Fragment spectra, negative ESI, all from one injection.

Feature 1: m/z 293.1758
# high, over 30%
236.1051 [C13H16O4-•] 221.1542 [C14H21O2- (loss of C3H4O2)] 293.1769 [C17H25O4- (precursor)]
# mid, 5 to 30%
193.1590 [C13H21O-] 220.1463 [C14H20O2-•] 249.1853 [C16H25O2- (loss of CO2)]
# low, up to 5%
144.8935 236.1334 236.0776 207.1375 173.9829
Annotation: Composition C17H25O4-; not identified further. Elutes at 15.8 min. Collision energy 25.

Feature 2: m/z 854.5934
# high, over 30%
303.2336 [C20H31O2-] 794.5715 [C45H81NO8P- (loss of C2H4O2)] 283.2647 [C18H35O2-] 301.2116
# mid, 5 to 30%
583.6889 82.8728 197.2146
Annotation: Head-group and chain ions give phosphatidylcholine: PC 18:0_20:4, C46H84NO8P, [M+HCOO]-. Elutes at 15.8 min. Collision energy 25.

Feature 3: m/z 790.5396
# high, over 30%
327.2325 [C22H31O2-] 283.2650 [C18H35O2-] 790.5356 [C45H77NO8P- (precursor)] 301.2338
# mid, 5 to 30%
283.2370 294.1605 710.2405
Annotation: C45H77NO8P-; most likely C45H78NO8P as [M-H]-. No structure assigned. Likely class: Glycerophospholipids. Elutes at 16.0 min. Collision energy 25.

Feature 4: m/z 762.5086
# high, over 30%
327.2332 [C22H31O2-] 255.2330 [C16H31O2-] 762.5129 [C43H73NO8P- (precursor)] 283.2421 [C21H31-]
# mid, 5 to 30%
452.2780 [C21H43NO7P-] 301.2241 229.1963 [C17H25-] 364.2261 267.7073 651.9651
Annotation: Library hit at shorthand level: PE 16:0_22:6 | C43H74NO8P | [M-H]-. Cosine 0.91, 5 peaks. Elutes at 16.0 min. Collision energy 25.

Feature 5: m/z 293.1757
# high, over 30%
236.1051 [C13H16O4-•] 221.1543 [C14H21O2- (loss of C3H4O2)] 293.1771 [C17H25O4- (precursor)]
# mid, 5 to 30%
193.1590 [C13H21O-] 220.1463 [C14H20O2-•] 249.1860 [C16H25O2- (loss of CO2)]
# low, up to 5%
110.9270 221.1298
Annotation: C17H25O4-; most likely C17H26O4 as [M-H]-. No structure assigned. Elutes at 15.7 min. Collision energy 25.
Possible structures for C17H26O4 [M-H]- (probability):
CC(C)(C)C1=CC(O)(CCC(=O)O)C=C(C(C)(C)C)C1=O, p=0.36
CCOC(=O)C1=CC(O)(C(C)(C)C)C(=O)C(C(C)(C)C)=C1, p=0.04
(3,5-ditert-butyl-4-hydroxyphenyl) 3-hydroxypropanoate, CC(C)(C)c1cc(OC(=O)CCO)cc(C(C)(C)C)c1O, p=0.04
none of these, p=0.56

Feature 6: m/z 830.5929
# high, over 30%
279.2326 [C18H31O2-] 770.5695 [C43H81NO8P- (loss of C2H4O2)] 301.2290 283.2638 [C18H35O2-]
# mid, 5 to 30%
508.3348 281.2503 128.0968 599.8013 142.9859
Annotation: Lipid: PC 18:0_18:2 (C44H84NO8P, [M+HCOO]-). Chain lengths come from the fragments; sn-positions and double-bond positions are open. Elutes at 15.7 min. Collision energy 25.

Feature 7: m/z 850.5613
# high, over 30%
327.2334 [C22H31O2-] 790.5396 [C45H77NO8P- (loss of C2H4O2)] 255.2330 [C16H31O2-]
# mid, 5 to 30%
283.2439 480.3102 217.9786 469.5609
Annotation: Lipid: PC 16:0_22:6 (C46H80NO8P, [M+HCOO]-). Elutes at 15.7 min. Collision energy 25.

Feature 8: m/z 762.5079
# high, over 30%
327.2331 [C22H31O2-] 255.2327 [C16H31O2-] 762.5091 [C43H73NO8P- (precursor)] 283.2430 [C21H31-]
# mid, 5 to 30%
279.2337 452.2809 [C28H38NO4-] 462.0042 606.5032 [C37H69NO3P-] 228.9337 301.2316 140.0112 [C2H7NO4P-] 669.1854 110.9387 77.0266
Annotation: Level 3: PE 16:0_22:6 | C43H74NO8P | [M-H]-. Elutes at 15.8 min. Collision energy 25.

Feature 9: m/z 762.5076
# high, over 30%
327.2322 [C22H31O2-] 255.2330 [C16H31O2-] 762.5080 [C43H73NO8P- (precursor)] 283.2426 [C21H31-] 301.2104
# mid, 5 to 30%
452.2768 [C21H43NO7P-] 279.2308 233.8572 140.0111 [C2H7NO4P-] 512.3491 [C28H51NO5P-]
Annotation: [M-H]- of PE 16:0_22:6, C43H74NO8P (rule-based lipid annotation). Elutes at 15.9 min. Collision energy 25.

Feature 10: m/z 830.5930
# high, over 30%
279.2320 [C18H31O2-] 770.5721 283.2635 [C18H35O2-]
# mid, 5 to 30%
724.1120 230.7930 717.1585
Annotation: Level 3: PC 18:0_18:2 | C44H84NO8P | [M+HCOO]-. Elutes at 15.9 min. Collision energy 25.

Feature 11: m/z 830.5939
# high, over 30%
279.2327 [C18H31O2-] 770.5699 [C43H81NO8P- (loss of C2H4O2)] 301.2240 283.2641 [C18H35O2-]
# mid, 5 to 30%
573.9039 327.0269 [C13H12O8P-] 609.5258 301.2577
Annotation: Lipid: PC 18:0_18:2 (C44H84NO8P, [M+HCOO]-). Elutes at 16.0 min. Collision energy 25.

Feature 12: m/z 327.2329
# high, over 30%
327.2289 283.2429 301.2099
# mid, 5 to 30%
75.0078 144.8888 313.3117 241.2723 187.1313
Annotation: No annotation. Elutes at 15.9 min. Collision energy 25.

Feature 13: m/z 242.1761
# high, over 30%
242.1759 [C13H24NO3- (precursor)]
# mid, 5 to 30%
225.1497 [C13H21O3- (loss of NH3)] 136.1696 176.1191
Annotation: Composition C13H24NO3-; not identified further. Elutes at 15.8 min. Collision energy 25.

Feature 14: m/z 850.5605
# high, over 30%
327.2331 [C22H31O2-] 790.5380 [C45H77NO8P- (loss of C2H4O2)] 255.2324 [C16H31O2-] 283.2430 [C21H31-] 279.2314
# mid, 5 to 30%
280.2355 301.2225 281.2481 [C18H33O2-] 617.9686 352.3438 224.0696 [C7H15NO5P-] 158.2037
Annotation: Fragments are those of a phosphatidylcholine. Mass fits PC 16:0_22:6, C46H80NO8P, as [M+HCOO]-. Elutes at 15.8 min. Collision energy 25.

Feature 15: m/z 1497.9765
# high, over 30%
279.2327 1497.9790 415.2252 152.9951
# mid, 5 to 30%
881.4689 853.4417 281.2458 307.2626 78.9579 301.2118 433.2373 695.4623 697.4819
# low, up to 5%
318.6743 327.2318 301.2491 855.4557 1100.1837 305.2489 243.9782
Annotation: No annotation. Elutes at 15.7 min. Collision energy 25.

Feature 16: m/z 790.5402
# high, over 30%
327.2330 [C22H31O2-] 790.5388 [C45H77NO8P- (precursor)] 283.2649 [C18H35O2-]
# mid, 5 to 30%
301.2090 283.2382 255.2345 480.3026 196.0372 [C5H11NO5P-] 84.9947 513.6595
Annotation: Head-group and chain ions give phosphatidylethanolamine: PE 18:0_22:6, C45H78NO8P, [M-H]-. Possibly an in-source product of scan 14. Elutes at 15.8 min. Collision energy 25.

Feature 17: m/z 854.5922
# high, over 30%
303.2332 [C20H31O2-] 794.5723 283.2647 [C18H35O2-]
# mid, 5 to 30%
508.3416 [C25H51NO7P-] 418.3277 313.0739 189.8531
Annotation: phosphatidylcholine; PC 18:0_20:4; C46H84NO8P; [M+HCOO]-. Elutes at 15.7 min. Collision energy 25.

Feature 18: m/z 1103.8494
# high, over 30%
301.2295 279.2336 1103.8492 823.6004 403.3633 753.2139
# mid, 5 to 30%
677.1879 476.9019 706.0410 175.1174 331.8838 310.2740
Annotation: Unknown. Elutes at 15.8 min. Collision energy 25.

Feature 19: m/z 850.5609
# high, over 30%
255.2329 [C16H31O2-] 281.2488 [C18H33O2-] 790.5385 [C45H77NO8P- (loss of C2H4O2)] 327.2330 [C22H31O2-] 282.2512
# mid, 5 to 30%
256.2368 301.2209 279.2330 [C18H31O2-] 283.2441 507.6057 442.0213 417.2372 85.9677 375.3610 160.0586
Annotation: Fragments are those of a phosphatidylcholine. Mass fits PC 16:0_22:6, C46H80NO8P, as [M+HCOO]-. Double-bond positions are not determined. Elutes at 16.0 min. Collision energy 25.

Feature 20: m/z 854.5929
# high, over 30%
303.2324 [C20H31O2-] 794.5695 [C45H81NO8P- (loss of C2H4O2)] 283.2641 [C18H35O2-]
# mid, 5 to 30%
301.2167 [C20H29O2-] 168.0417 [C8H8O4-•] 259.2451 439.8295 223.7446 81.0947
Annotation: phosphatidylcholine; PC 18:0_20:4; C46H84NO8P; [M+HCOO]-. Elutes at 16.0 min. Collision energy 25.

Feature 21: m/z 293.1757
# high, over 30%
236.1051 [C13H16O4-•] 221.1543 [C14H21O2- (loss of C3H4O2)] 293.1766 [C17H25O4- (precursor)]
# mid, 5 to 30%
193.1593 [C13H21O-] 220.1469 [C14H20O2-•] 249.1856 [C16H25O2- (loss of CO2)]
# low, up to 5%
228.0865
Annotation: Composition C17H25O4-; not identified further. Elutes at 15.9 min. Collision energy 25.

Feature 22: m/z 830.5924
# high, over 30%
279.2328 [C18H31O2-] 770.5690 [C43H81NO8P- (loss of C2H4O2)]
# mid, 5 to 30%
301.2176 [C20H29O2-] 283.2639 [C18H35O2-] 281.2475 [C18H33O2-] 110.9276 189.1162 796.7753 465.5552 778.6277
Annotation: Lipid: PC 36:2 (C44H84NO8P, [M+HCOO]-). Elutes at 15.6 min. Collision energy 25.

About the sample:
Instrument: Thermo Q Exactive Plus Orbitrap
Method: negative mode, reversed phase C18
Run type: pooled QC
This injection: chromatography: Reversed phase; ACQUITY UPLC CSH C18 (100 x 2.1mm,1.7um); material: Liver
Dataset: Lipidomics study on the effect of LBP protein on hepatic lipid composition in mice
